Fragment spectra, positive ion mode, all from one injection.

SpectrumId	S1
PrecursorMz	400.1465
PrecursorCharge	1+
70.0655,6% (C4H8N+)
84.0809,11% (C5H10N+)
110.0713,5% (C5H8N3+)
130.0862,4%
136.0617,100% (C5H6N5+)
268.1038,12% (C10H14N5O4+ (C5H8O4 lost))
C15H22N5O8+; most likely C15H21N5O8 as [M+H]+. No structure assigned. Class: Purine nucleosides. RT = 0.4 min.
Structure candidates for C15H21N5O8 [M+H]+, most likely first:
Nc1ncnc2c1ncn2C1OC(COC2OC(CO)C(O)C2O)C(O)C1O, p=0.17
Nc1ncnc2c1ncn2C1OC(CO)C(O)C1OC1OC(CO)C(O)C1O, p=0.12
OCC1OC(Nc2ncnc3c2ncn3C2OC(CO)C(O)C2O)C(O)C1O, p=0.12
Nc1ncnc2c1ncn2C1OC(CO)C(OC2OC(CO)C(O)C2O)C1O, p=0.05
N=c1c2ncn(C3OC(CO)C(O)C3O)c2ncn1C1OC(CO)C(O)C1O, p=0.03
other, p=0.51

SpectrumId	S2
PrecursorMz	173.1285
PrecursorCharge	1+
56.0500,6% (C3H6N+ (C5H11NO2 lost))
56.9652,9%
60.0448,6% (C2H6NO+ (C6H11NO lost))
67.0544,5% (C5H7+ (C3H10N2O2 lost))
70.0653,20% (C4H8N+ (C4H9NO2 lost))
72.0447,6% (C3H6NO+ (C5H11NO lost))
78.8808,3%
82.0652,4% (C5H8N+ (C3H9NO2 lost))
83.0491,4% (C5H7O+ (C3H10N2O lost))
84.0444,5% (C4H6NO+ (C4H11NO lost))
84.0808,66% (C5H10N+ (C3H7NO2 lost))
86.0601,5% (C4H8NO+ (C4H9NO lost))
86.0964,44% (C5H12N+ (C3H5NO2 lost))
87.0553,18% (C3H7N2O+ (C5H10O lost))
99.0917,16% (C5H11N2+ (C3H6O2 lost))
100.0756,100% (C5H10NO+ (C3H7NO lost))
107.9510,4%
114.0915,6% (C6H12NO+ (C2H5NO lost))
116.0705,7% (C5H10NO2+ (C3H7N lost))
117.1023,8% (C5H13N2O+ (C3H4O lost))
127.0865,17% (C6H11N2O+ (C2H6O lost))
128.0706,16% (C6H10NO2+ (C2H7N lost))
128.1067,34% (C7H14NO+ (CH3NO lost))
130.0648,5%
133.8940,4%
145.0633,5%
145.1015,5%
146.0600,10%
148.9771,6%
150.0140,5%
154.9319,5%
156.1018,4%
173.1300,21% (C8H17N2O2+ precursor)
C8H17N2O2+; most likely C8H16N2O2 as [M+H]+. No structure assigned. RT = 0.6 min

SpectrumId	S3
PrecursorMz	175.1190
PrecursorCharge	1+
55.0547,15% (C4H7+ (C2H8N4O2 lost))
56.9653,11%
58.0656,14% (C3H8N+ (C3H7N3O2 lost))
60.0560,53%
70.0654,100% (C4H8N+ (C2H7N3O2 lost))
72.0810,13% (C4H10N+ (C2H5N3O2 lost))
76.0759,21% (C3H10NO+ (C3H5N3O lost))
82.0652,12% (C5H8N+ (CH7N3O2 lost))
83.0493,10%
84.0445,20% (C4H6NO+ (C2H9N3O lost))
84.0808,16% (C5H10N+ (CH5N3O2 lost))
84.9597,17%
86.0601,12% (C4H8NO+ (C2H7N3O lost))
87.0441,32% (C4H7O2+ (C2H8N4 lost))
98.0600,26% (C5H8NO+ (CH7N3O lost))
101.0597,44%
111.0552,11% (C5H7N2O+ (CH8N2O lost))
112.0756,35%
112.1119,13%
114.0549,15% (C5H8NO2+ (CH7N3 lost))
116.0705,88% (C5H10NO2+ (CH5N3 lost))
128.0705,47%
128.1068,28%
129.0655,10% (C5H9N2O2+ (CH6N2 lost))
130.0497,16%
130.0861,13%
130.0972,22% (C5H12N3O+ (CH3NO lost))
133.0344,23%
140.0706,11%
140.1068,47%
145.0345,11%
157.0607,15%
158.0808,18%
158.0925,17% (C6H12N3O2+ (NH3 lost))
158.1174,16%
175.1185,58% (C6H15N4O2+ precursor)
Ion formula C6H15N4O2+; adduct and structure open. Possibly formed in the source. RT = 0.3 min

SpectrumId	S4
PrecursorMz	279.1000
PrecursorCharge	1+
56.0499,28% (C3H6N+)
61.0111,13% (C2H5S+)
70.0654,65%
72.0810,7%
84.0445,51% (C4H6NO+ (C6H13NO4S lost))
84.0809,45%
85.0286,4% (C4H5O2+ (C6H14N2O3S lost))
86.0965,11%
88.0393,7%
101.0596,20%
102.0551,13% (C4H8NO2+ (C6H11NO3S lost))
104.0528,100% (C4H10NS+ (C6H9NO5 lost))
110.0713,5%
120.0807,12%
122.0599,6% (C7H8NO+ (C3H11NO4S lost))
128.0705,12%
130.0497,19% (C5H8NO3+ (C5H11NO2S lost))
130.0862,12%
132.0114,16%
133.0317,82% (C5H9O2S+ (C5H10N2O3 lost))
136.0757,11%
142.0860,4%
150.0583,85% (C5H12NO2S+ (C5H7NO3 lost))
150.0910,5%
168.0655,14% (C8H10NO3+ (C2H9NO2S lost))
179.0817,11%
216.0696,5% (C9H14NO3S+ (CH5NO2 lost))
218.1381,12%
232.1082,12%
233.1278,5%
234.1126,4%
261.0859,12%
261.1248,6%
262.0742,6% (C10H16NO5S+ (NH3 lost))
262.1079,6%
279.0960,32%
C10H18N2O5S, [M+H]+: gamma-Glutamylmethionine or an isomer (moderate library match). CSCCC(N=C(O)CCC(N)C(=O)O)C(=O)O. (Organic acids and derivatives > Carboxylic acids and derivatives). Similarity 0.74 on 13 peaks. RT = 0.5 min

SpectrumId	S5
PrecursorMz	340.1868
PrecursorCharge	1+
70.0653,15% (C4H8N+)
72.0810,4% (C4H10N+)
84.0445,3% (C4H6NO+)
84.0809,37% (C5H10N+)
86.0599,2% (C4H8NO+)
86.0964,6% (C5H12N+)
95.0606,2% (C5H7N2+)
98.0599,2% (C5H8NO+)
110.0715,13% (C5H8N3+)
116.0704,8% (C5H10NO2+)
120.0807,2% (C8H10N+)
122.0713,8% (C6H8N3+)
128.0703,3% (C6H10NO2+)
129.1018,2% (C6H13N2O+)
130.0862,14% (C6H12NO2+)
136.0751,2% (C8H10NO+)
142.0865,2% (C7H12NO2+ (C9H14N2O3 lost))
152.0701,2% (C8H10NO2+ (C8H16N2O3 lost))
156.0772,3% (C6H10N3O2+ (C10H16O3 lost))
165.1019,2% (C9H13N2O+ (C7H13NO4 lost))
177.1027,6% (C10H13N2O+ (C6H13NO4 lost))
180.1002,2%
193.0972,2% (C10H13N2O2+ (C6H13NO3 lost))
194.1037,6%
195.1130,3% (C10H15N2O2+ (C6H11NO3 lost))
207.1126,2% (C11H15N2O2+ (C5H11NO3 lost))
208.0827,3%
211.0526,3%
211.1066,7%
277.1539,25% (C15H21N2O3+ (CH5NO2 lost))
294.1802,3% (C15H24N3O3+ (CH2O2 lost))
295.1106,6%
295.1644,20% (C15H23N2O4+ (CH3NO lost))
322.1310,3%
323.1573,2%
340.1868,100% (C16H26N3O5+ precursor)
Ion formula probably C16H26N3O5+. RT = 0.5 min

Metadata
Organism: Mus musculus
MS platform: Q Exactive
Preparation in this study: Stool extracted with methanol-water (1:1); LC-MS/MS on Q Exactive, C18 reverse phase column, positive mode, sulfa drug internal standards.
Extract: methanol-water (1:1)
Strain: C57BL/6N
Time: surgery
Latitude and longitude as deposited: 42.06 N, 87.67 W
Treatment: BBS (control)
Sleep: sleep deprivation
Method: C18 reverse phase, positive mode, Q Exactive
Material: stool
Project: ONR Primary - Stool
